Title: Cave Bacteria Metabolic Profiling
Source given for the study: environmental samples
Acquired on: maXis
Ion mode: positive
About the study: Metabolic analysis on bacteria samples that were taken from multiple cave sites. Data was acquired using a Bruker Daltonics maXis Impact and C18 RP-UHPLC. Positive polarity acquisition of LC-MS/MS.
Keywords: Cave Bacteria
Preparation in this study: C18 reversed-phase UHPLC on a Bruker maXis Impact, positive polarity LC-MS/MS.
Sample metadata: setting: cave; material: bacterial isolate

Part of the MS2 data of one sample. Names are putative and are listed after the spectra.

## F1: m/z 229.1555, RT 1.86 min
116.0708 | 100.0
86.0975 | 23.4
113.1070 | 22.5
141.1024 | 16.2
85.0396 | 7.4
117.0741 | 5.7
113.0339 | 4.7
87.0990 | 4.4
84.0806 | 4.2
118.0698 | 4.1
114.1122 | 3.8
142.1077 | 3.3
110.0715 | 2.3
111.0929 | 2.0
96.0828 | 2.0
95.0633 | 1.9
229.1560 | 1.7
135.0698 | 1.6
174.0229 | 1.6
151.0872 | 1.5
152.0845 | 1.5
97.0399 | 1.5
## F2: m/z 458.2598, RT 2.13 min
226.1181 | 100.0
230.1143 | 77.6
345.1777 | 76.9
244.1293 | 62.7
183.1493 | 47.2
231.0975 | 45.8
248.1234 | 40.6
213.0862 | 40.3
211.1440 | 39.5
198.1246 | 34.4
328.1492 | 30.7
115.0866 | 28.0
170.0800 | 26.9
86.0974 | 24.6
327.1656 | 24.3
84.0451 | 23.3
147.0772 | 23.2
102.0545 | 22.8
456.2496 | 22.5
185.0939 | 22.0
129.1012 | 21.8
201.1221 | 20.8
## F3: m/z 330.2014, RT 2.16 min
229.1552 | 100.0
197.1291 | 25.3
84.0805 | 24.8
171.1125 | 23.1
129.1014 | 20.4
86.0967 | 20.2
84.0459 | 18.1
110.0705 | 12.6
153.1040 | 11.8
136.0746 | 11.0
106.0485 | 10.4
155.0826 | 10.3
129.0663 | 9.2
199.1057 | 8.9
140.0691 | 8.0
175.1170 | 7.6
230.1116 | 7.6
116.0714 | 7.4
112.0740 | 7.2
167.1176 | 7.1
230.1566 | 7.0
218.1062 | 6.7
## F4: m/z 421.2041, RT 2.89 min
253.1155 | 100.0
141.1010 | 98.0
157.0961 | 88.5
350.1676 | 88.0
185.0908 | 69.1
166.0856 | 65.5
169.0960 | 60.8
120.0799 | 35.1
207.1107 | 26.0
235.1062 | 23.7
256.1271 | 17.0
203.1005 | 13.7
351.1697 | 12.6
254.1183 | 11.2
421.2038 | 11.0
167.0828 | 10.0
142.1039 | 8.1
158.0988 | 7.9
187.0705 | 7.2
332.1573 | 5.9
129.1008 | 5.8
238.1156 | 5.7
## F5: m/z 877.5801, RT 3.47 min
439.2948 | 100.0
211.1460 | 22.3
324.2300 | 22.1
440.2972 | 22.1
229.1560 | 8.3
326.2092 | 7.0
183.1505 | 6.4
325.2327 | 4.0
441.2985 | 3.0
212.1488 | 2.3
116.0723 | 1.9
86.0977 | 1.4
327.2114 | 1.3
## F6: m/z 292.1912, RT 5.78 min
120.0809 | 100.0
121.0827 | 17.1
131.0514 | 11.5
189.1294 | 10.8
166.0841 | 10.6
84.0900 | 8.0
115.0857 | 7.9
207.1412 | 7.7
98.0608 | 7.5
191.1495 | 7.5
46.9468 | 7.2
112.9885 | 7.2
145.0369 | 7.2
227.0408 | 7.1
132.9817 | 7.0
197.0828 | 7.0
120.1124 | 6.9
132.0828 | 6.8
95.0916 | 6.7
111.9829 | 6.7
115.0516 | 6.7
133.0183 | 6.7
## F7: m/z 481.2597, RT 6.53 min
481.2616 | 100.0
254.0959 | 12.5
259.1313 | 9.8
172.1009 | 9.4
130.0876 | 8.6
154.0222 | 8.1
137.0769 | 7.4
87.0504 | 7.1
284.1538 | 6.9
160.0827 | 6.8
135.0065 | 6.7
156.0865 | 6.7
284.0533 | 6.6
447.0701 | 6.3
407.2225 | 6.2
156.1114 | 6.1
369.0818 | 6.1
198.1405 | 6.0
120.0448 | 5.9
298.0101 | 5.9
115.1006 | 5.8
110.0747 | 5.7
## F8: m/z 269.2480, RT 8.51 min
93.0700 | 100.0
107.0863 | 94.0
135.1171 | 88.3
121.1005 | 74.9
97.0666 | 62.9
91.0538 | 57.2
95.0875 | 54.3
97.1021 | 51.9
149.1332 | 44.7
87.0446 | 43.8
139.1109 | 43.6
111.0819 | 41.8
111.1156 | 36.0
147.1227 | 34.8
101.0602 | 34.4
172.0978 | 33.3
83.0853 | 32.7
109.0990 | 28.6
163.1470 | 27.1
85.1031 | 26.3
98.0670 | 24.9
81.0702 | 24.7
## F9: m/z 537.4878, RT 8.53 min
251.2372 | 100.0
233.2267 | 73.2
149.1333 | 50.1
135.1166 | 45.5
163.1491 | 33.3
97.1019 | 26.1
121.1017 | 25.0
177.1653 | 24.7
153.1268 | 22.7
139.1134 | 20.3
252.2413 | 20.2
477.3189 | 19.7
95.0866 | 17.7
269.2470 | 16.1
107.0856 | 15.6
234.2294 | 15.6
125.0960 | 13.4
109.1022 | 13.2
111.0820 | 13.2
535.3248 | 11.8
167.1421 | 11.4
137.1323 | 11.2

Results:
F1 (229.1555): Likely formula C11H20N2O3 ([M+H]+, ion C11H21N2O3+).
Peaks: 84.0806: C5H10N+; 85.0396: C3H5N2O+; 86.0975: C5H12N+; 113.0339: C4H5N2O2+; 113.1070: C6H13N2+; 116.0708: C5H10NO2+; 141.1024: C7H13N2O+ (C4H8O2 lost); 229.1560: C11H21N2O3+ precursor
F2 (458.2598): Likely formula C20H35N5O7 ([M+H]+, ion C20H36N5O7+). Class: Polypeptides. (p = 0.95).
Structure candidates for C20H35N5O7 [M+H]+, most likely first: CCC(C)C(N)C(=O)N1CCCC1C(=O)NC(CCC(N)=O)C(=O)NC(C(=O)O)C(C)O (in silico) (8%); CC(C)CC(N)C(=O)N1CCCC1C(=O)NC(CCC(N)=O)C(=O)NC(C(=O)O)C(C)O (in silico) (4%); none of these (88%)
Peaks: 84.0451: C4H6NO+; 86.0974: C5H12N+; 102.0545: C4H8NO2+; 115.0866: C5H11N2O+; 147.0772: C5H11N2O3+; 183.1493: C10H19N2O+; 185.0939: C8H13N2O3+; 198.1246: C9H16N3O2+; 211.1440: C11H19N2O2+; 213.0862: C9H13N2O4+; 226.1181: C10H16N3O3+; 230.1143: C9H16N3O4+; 231.0975: C9H15N2O5+; 244.1293: C10H18N3O4+; 248.1234: C9H18N3O5+; 327.1656: C14H23N4O5+; 328.1492: C14H22N3O6+
F3 (330.2014): Likely formula C15H27N3O5 ([M+H]+, ion C15H28N3O5+). (p = 0.95).
Peaks: 84.0459: C4H6NO+; 84.0805: C5H10N+; 86.0967: C5H12N+; 106.0485: C3H8NO3+; 110.0705: C5H8N3+; 112.0740: C6H10NO+; 116.0714: C5H10NO2+; 129.0663: C5H9N2O2+; 129.1014: C6H13N2O+; 136.0746: C8H10NO+; 140.0691: C7H10NO2+; 153.1040: C8H13N2O+; 155.0826: C7H11N2O2+; 167.1176: C9H15N2O+; 171.1125: C8H15N2O2+; 197.1291: C10H17N2O2+; 199.1057: C9H15N2O3+; 229.1552: C11H21N2O3+; 230.1116: C9H16N3O4+
F4 (421.2041): Likely formula C20H28N4O6 ([M+H]+, ion C20H29N4O6+).
Structure candidates for C20H28N4O6 [M+H]+, most likely first: CC(N)C(=O)N1CCCC1C(=O)NC(CO)C(=O)NC(Cc1ccccc1)C(=O)O (in silico) (22%); none of these (78%)
Peaks: 120.0799: C8H10N+; 129.1008: C6H13N2O+; 141.1010: C7H13N2O+; 157.0961: C7H13N2O2+; 166.0856: C9H12NO2+; 167.0828: C8H11N2O2+; 169.0960: C8H13N2O2+; 185.0908: C8H13N2O3+; 187.0705: C7H11N2O4+; 203.1005: C8H15N2O4+; 256.1271: C11H18N3O4+; 332.1573: C17H22N3O4+ (C3H7NO2 lost); 350.1676: C17H24N3O5+ (C3H5NO lost); 421.2038: C20H29N4O6+ precursor
F5 (877.5801): Ion formula C44H77N8O10+; adduct and structure open.
Peaks: 183.1505: C10H19N2O+; 229.1560: C11H21N2O3+
F6 (292.1912): Likely formula C17H25NO3 ([M+H]+, ion C17H26NO3+). Class: Carboxylic acids and derivatives. (p = 0.93).
Structure candidates for C17H25NO3 [M+H]+, most likely first: Phe-C8:0, CCCCCCCC(=O)NC(Cc1ccccc1)C(=O)O (27%); none of these (73%)
Peaks: 98.0608: C5H8NO+; 120.0809: C8H10N+; 189.1294: C13H17O+
F7 (481.2597): Unassigned.
F8 (269.2480): Ion formula C17H33O2+; adduct and structure open.
Peaks: 81.0702: C6H9+; 83.0853: C6H11+; 85.1031: C6H13+; 87.0446: C4H7O2+; 91.0538: C7H7+; 93.0700: C7H9+; 95.0875: C7H11+; 97.0666: C6H9O+; 97.1021: C7H13+; 101.0602: C5H9O2+; 107.0863: C8H11+; 111.0819: C7H11O+; 111.1156: C8H15+; 121.1005: C9H13+; 135.1171: C10H15+; 139.1109: C9H15O+
F9 (537.4878): Ion formula C34H65O4+; adduct and structure open. (p = 1.00).
Peaks: 95.0866: C7H11+; 97.1019: C7H13+; 107.0856: C8H11+; 109.1022: C8H13+; 111.0820: C7H11O+; 121.1017: C9H13+; 125.0960: C8H13O+; 135.1166: C10H15+; 137.1323: C10H17+; 139.1134: C9H15O+; 149.1333: C11H17+; 153.1268: C10H17O+; 163.1491: C12H19+; 167.1421: C11H19O+; 177.1653: C13H21+; 233.2267: C17H29+; 251.2372: C17H31O+; 269.2470: C17H33O2+
